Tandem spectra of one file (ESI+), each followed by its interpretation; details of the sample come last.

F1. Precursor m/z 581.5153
546.4990:168 545.4958:394[C36H65O3+] 527.4849:140[C36H63O2+] 282.2798:299 281.2957:88 281.2482:145[C18H33O2+] 280.2642:197 266.2567:122 265.2532:663[C18H33O+] 263.2375:220[C18H31O+] 247.2426:205[C18H31+] 245.2270:130[C18H29+] 163.1485:154[C12H19+] 151.1486:112[C11H19+] 149.1330:344[C11H17+] 147.1174:104[C11H15+] 137.1332:104[C10H17+] 135.1175:535[C10H15+] 133.1019:129 123.1173:266[C9H15+] 121.1017:610 111.1172:241[C8H15+] 111.0808:86[C7H11O+] 109.1016:564[C8H13+] 107.0859:274[C8H11+] 97.1015:650[C7H13+] 95.0858:999[C7H11+] 93.0702:290[C7H9+] 83.0858:691[C6H11+] 81.0702:965[C6H9+] 79.0546:137[C6H7+] 71.0860:145[C5H11+] 69.0703:640[C5H9+] 67.0547:525[C5H7+] 57.0705:251[C4H9+] 55.0548:253[C4H7+]
What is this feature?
Tentative composition C36H69O5+. (p = 0.68). Eluted at 394 s.

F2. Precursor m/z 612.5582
546.4985:461 545.4958:948[C36H65O3+] 527.4857:250[C36H63O2+] 282.2795:211[C18H36NO+] 281.2483:156[C18H33O2+] 280.2641:147[C18H34NO+] 266.2556:153 265.2531:999[C18H33O+] 263.2374:345[C18H31O+] 247.2426:189[C18H31+] 245.2265:133[C18H29+] 163.1484:143[C12H19+] 151.1487:111[C11H19+] 149.1329:261[C11H17+] 147.1175:99[C11H15+] 135.1174:403[C10H15+] 123.1172:246[C9H15+] 121.1017:495 119.0862:113[C9H11+] 111.1174:222[C8H15+] 111.0808:96[C7H11O+] 109.1016:566[C8H13+] 107.0858:168[C8H11+] 97.1015:479[C7H13+] 97.0651:99[C6H9O+] 95.0857:740[C7H11+] 93.0701:185[C7H9+] 89.0600:94 83.0858:530[C6H11+] 81.0702:709[C6H9+] 71.0859:136[C5H11+] 69.0703:393[C5H9+] 67.0547:380[C5H7+] 59.0497:100[C3H7O+] 57.0705:217[C4H9+] 55.0548:144[C4H7+]
Annotation?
The ion is C37H74NO5+. (p = 0.98). Eluted at 396 s.

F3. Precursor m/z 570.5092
517.4637:120[C34H61O3+] 300.3093:112 297.2429:389[C18H33O3+] 283.2830:396 282.2796:333[C18H36NO+] 281.2954:104 280.2358:166 279.2323:869[C18H31O2+] 262.2252:109 261.2218:519[C18H29O+] 243.2110:163[C18H27+] 239.2375:195[C16H31O+] 161.1329:191[C12H17+] 159.1171:111[C12H15+] 149.1329:133[C11H17+] 147.1174:237[C11H15+] 137.1331:170[C10H17+] 135.1174:248[C10H15+] 133.1017:154 123.1172:348[C9H15+] 121.1017:264 119.0861:106[C9H11+] 109.1016:484[C8H13+] 107.0858:162[C8H11+] 97.1014:206[C7H13+] 95.0857:999[C7H11+] 93.0701:195[C7H9+] 85.1014:249[C6H13+] 83.0858:382[C6H11+] 81.0702:787[C6H9+] 79.0544:119[C6H7+] 71.0859:293[C5H11+] 69.0703:434[C5H9+] 67.0547:456[C5H7+] 57.0704:530[C4H9+] 55.0548:105[C4H7+]
Identity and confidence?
The ion is C34H68NO5+. Likely class: Fatty Acyls. (p = 0.99). Eluted at 406 s.

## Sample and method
Source: Mus musculus
Mass spectrometer: Q-Exactive
Sample metadata: material: feces
Data set: assorted dataset
